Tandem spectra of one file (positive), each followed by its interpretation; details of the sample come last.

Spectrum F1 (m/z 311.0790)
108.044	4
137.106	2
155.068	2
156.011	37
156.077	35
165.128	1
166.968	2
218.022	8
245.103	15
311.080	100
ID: [M+H]+, C12H14N4O4S, c1(OC)cc(NS(=O)(=O)c2ccc(N)cc2)nc(OC)n1, Sulfadimethoxine [level 2]. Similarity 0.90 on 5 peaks. tR 5.2 min.

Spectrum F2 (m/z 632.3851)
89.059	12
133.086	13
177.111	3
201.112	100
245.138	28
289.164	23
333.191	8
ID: C28H58NO14+; most likely C28H54O14 as [M+NH4]+. No structure assigned. tR 5.6 min.
Structure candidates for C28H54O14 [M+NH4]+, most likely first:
O=C(CCCCCCC(=O)OCCOCCOCCOCCOCCO)OCCOCCOCCOCCOCCO (in silico) 13%
O=C(O)CCCCCCC(=O)OCCOCCOCCOCCOCCOCCOCCOCCOCCOCCO (in silico) 6%
none of these 81%

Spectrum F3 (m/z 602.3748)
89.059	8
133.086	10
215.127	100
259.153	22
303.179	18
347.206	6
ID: C27H56NO13+; most likely C27H52O13 as [M+NH4]+. No structure assigned. tR 6.0 min.
Structure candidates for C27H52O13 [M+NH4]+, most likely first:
O=C(O)CCCCCCCC(=O)OCCOCCOCCOCCOCCOCCOCCOCCOCCO (in silico) 15%
O=C(CCCCCCCC(=O)OCCOCCOCCOCCOCCO)OCCOCCOCCOCCO (in silico) 7%
none of these 78%

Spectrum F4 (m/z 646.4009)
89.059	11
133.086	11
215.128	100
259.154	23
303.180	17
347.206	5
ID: C29H60NO14+; most likely C29H56O14 as [M+NH4]+. No structure assigned. tR 6.1 min.
Structure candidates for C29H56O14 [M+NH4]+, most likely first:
O=C(O)CCCCCCCC(=O)OCCOCCOCCOCCOCCOCCOCCOCCOCCOCCO (in silico) 16%
none of these 84%

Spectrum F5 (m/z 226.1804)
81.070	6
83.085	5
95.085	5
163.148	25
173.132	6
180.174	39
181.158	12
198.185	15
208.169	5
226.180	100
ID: Composition C13H24NO2+; not identified further. tR 6.4 min.

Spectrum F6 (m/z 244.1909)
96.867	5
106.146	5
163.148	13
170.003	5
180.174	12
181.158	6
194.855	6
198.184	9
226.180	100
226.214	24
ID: C13H26NO3+; most likely C13H25NO3 as [M+H]+. No structure assigned. tR 6.4 min.
Structure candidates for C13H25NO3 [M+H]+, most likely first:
13-amino-13-oxotridecanoic acid, NC(=O)CCCCCCCCCCCC(=O)O (in silico) 8%
N-Undecanoylglycine, CCCCCCCCCCC(=O)NCC(=O)O 5%
NCCCC(=O)CCCCCCCCC(=O)O (in silico) 4%
none of these 83%

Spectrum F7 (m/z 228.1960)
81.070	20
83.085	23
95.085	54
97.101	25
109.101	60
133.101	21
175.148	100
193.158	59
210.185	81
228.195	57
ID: Composition C13H26NO2+; not identified further. tR 7.1 min.

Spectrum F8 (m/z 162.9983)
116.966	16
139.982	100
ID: No confident match or formula. tR 7.4 min.

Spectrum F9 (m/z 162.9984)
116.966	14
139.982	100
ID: Not annotated. tR 8.1 min.

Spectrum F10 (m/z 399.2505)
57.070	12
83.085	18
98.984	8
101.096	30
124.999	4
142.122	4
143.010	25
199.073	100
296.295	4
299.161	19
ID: [M+H]+ of Tri(butoxyethyl)phosphate (C18H39O7P); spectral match. CCCCOCCOP(=O)(OCCOCCCC)OCCOCCCC. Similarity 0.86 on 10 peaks. tR 9.6 min.

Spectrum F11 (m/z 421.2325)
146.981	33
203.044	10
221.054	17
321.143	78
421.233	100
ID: C18H39NaO7P+; most likely C18H39O7P as [M+Na]+. No structure assigned. tR 9.6 min.
Structure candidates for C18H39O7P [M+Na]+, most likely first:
Tri(butoxyethyl)phosphate, CCCCOCCOP(=O)(OCCOCCCC)OCCOCCCC 17%
none of these 83%

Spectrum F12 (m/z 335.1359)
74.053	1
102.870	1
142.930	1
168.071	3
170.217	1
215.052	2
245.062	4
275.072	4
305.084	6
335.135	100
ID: No confident match or formula. tR 10.0 min.

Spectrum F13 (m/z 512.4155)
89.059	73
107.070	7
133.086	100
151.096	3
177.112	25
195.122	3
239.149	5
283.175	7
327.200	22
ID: C26H58NO8+; most likely C26H54O8 as [M+NH4]+. No structure assigned. tR 10.1 min.
Structure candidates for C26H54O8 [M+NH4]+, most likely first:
Dodecylheptaglycol, CCCCCCCCCCCCOCCOCCOCCOCCOCCOCCOCCO 30%
CCCCCCCCCCC(C)OCCOCCOCCOCCOCCOCCOCCO (in silico) 5%
none of these 65%

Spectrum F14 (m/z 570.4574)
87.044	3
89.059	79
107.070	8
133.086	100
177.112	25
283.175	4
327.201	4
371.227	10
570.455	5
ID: C29H64NO9+; most likely C29H60O9 as [M+NH4]+. No structure assigned. Likely class: Organooxygen compounds. tR 10.3 min.
Structure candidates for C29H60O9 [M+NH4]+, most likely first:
CCCCCCCCCCCC(C)OCCOCCOCCOCCOCCOCCOCCOCCO 26%
CCCCCCCCCCCCCOCCOCCOCCOCCOCCOCCOCCOCCO 14%
CCCCCCCCCCC(CC)OCCOCCOCCOCCOCCOCCOCCOCCO (in silico) 4%
CCCCCCC(CCCCCC)OCCOCCOCCOCCOCCOCCOCCOCCO (in silico) 3%
none of these 53%

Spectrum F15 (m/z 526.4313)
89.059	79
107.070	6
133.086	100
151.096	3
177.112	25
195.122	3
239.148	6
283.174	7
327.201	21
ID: C27H60NO8+; most likely C27H56O8 as [M+NH4]+. No structure assigned. tR 10.4 min.
Structure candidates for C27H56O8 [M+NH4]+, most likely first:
CCCCCCCCCCCCCOCCOCCOCCOCCOCCOCCOCCO 19%
CCCCCCCCCCCC(C)OCCOCCOCCOCCOCCOCCOCCO (in silico) 10%
none of these 71%

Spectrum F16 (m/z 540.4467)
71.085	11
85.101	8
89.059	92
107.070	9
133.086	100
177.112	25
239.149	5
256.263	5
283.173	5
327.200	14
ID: C28H62NO8+; most likely C28H58O8 as [M+NH4]+. No structure assigned. Likely class: Organooxygen compounds. tR 10.7 min.
Structure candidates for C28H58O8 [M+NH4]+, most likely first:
CCCCCCCCCCCCCCOCCOCCOCCOCCOCCOCCOCCO 52%
none of these 48%

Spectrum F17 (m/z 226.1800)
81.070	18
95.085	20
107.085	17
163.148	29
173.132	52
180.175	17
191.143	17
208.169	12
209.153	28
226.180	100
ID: Composition C13H24NO2+; not identified further. tR 10.7 min.

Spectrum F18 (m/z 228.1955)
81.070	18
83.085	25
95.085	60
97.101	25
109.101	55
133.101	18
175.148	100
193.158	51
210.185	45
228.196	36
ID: Composition C13H26NO2+; not identified further. tR 10.7 min.

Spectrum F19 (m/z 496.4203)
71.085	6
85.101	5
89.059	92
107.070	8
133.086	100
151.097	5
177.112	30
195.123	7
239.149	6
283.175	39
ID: C26H58NO7+; most likely C26H54O7 as [M+NH4]+. No structure assigned. tR 10.7 min.
Structure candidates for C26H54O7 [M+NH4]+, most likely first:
3,6,9,12,15,18-Hexaoxadotriacontan-1-ol, CCCCCCCCCCCCCCOCCOCCOCCOCCOCCOCCO 30%
CCCCCCCCCCCCC(C)OCCOCCOCCOCCOCCOCCO (in silico) 7%
none of these 63%

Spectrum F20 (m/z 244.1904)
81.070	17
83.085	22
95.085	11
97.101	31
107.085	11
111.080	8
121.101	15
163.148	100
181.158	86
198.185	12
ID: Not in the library, but it fragments like Brassylic acid (O=C(O)CCCCCCCCCCCC(=O)O) offset by -0.9840 = +HN -O. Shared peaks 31, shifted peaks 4. Ion C13H26NO3+, neutral C13H25NO3. Likely change: O replaced by NH (such as acid to amide). Treat the relationship as a lead only. tR 10.8 min.

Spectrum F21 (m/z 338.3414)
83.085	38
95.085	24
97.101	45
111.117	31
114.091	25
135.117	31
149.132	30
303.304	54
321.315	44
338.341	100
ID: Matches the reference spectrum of FA 22:1 amide: C22H43NO, ion [M+H]+. tR 10.9 min.

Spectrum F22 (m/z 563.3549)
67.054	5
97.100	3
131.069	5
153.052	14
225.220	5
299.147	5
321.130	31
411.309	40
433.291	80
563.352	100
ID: C30H52NaO8+; most likely C30H52O8 as [M+Na]+. No structure assigned. tR 10.9 min.

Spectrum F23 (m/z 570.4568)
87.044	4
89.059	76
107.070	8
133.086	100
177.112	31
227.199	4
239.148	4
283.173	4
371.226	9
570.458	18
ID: C29H64NO9+; most likely C29H60O9 as [M+NH4]+. No structure assigned. Likely class: Organooxygen compounds. tR 10.9 min.
Structure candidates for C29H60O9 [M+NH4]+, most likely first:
CCCCCCCCCCCC(C)OCCOCCOCCOCCOCCOCCOCCOCCO 26%
CCCCCCCCCCCCCOCCOCCOCCOCCOCCOCCOCCOCCO 14%
CCCCCCCCCCC(CC)OCCOCCOCCOCCOCCOCCOCCOCCO (in silico) 4%
CCCCCCC(CCCCCC)OCCOCCOCCOCCOCCOCCOCCOCCO (in silico) 3%
none of these 53%

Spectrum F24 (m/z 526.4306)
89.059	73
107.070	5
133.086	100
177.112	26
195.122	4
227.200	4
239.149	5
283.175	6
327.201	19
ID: C27H60NO8+; most likely C27H56O8 as [M+NH4]+. No structure assigned. Likely class: Organooxygen compounds. tR 10.9 min.
Structure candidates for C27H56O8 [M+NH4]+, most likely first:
CCCCCCCCCCCCCOCCOCCOCCOCCOCCOCCOCCO 19%
CCCCCCCCCCCC(C)OCCOCCOCCOCCOCCOCCOCCO (in silico) 10%
none of these 71%

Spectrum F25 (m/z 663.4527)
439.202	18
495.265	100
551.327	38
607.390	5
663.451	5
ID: Tris(2,4-di-tert-butylphenyl)phosphate, C42H63O4P, [M+H]+, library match (level 2). SMILES CC(C)(C)c1ccc(OP(=O)(Oc2ccc(C(C)(C)C)cc2C(C)(C)C)Oc2ccc(C(C)(C)C)cc2C(C)(C)C)c(C(C)(C)C)c1. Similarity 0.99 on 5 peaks. tR 11.1 min.

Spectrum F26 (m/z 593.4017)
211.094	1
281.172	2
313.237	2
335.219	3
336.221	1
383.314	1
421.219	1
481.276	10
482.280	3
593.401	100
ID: C32H58NaO8+; most likely C32H58O8 as [M+Na]+. No structure assigned. tR 11.3 min.

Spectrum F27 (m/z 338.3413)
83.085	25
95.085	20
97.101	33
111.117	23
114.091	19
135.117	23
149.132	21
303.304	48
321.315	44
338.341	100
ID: FA 22:1 amide, C22H43NO, [M+H]+ (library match). tR 11.5 min.

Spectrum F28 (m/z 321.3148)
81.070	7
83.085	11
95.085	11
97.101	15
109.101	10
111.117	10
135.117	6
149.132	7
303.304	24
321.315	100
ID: Composition C22H41O+; not identified further. tR 11.5 min.

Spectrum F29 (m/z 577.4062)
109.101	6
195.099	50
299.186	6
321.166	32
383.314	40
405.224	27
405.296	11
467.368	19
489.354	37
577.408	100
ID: C32H58NaO7+; most likely C32H58O7 as [M+Na]+. No structure assigned. Likely class: Glycerolipids. tR 11.8 min.

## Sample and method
Acquired on: LTQ Orbitrap Elite
Run type: blank
Dataset: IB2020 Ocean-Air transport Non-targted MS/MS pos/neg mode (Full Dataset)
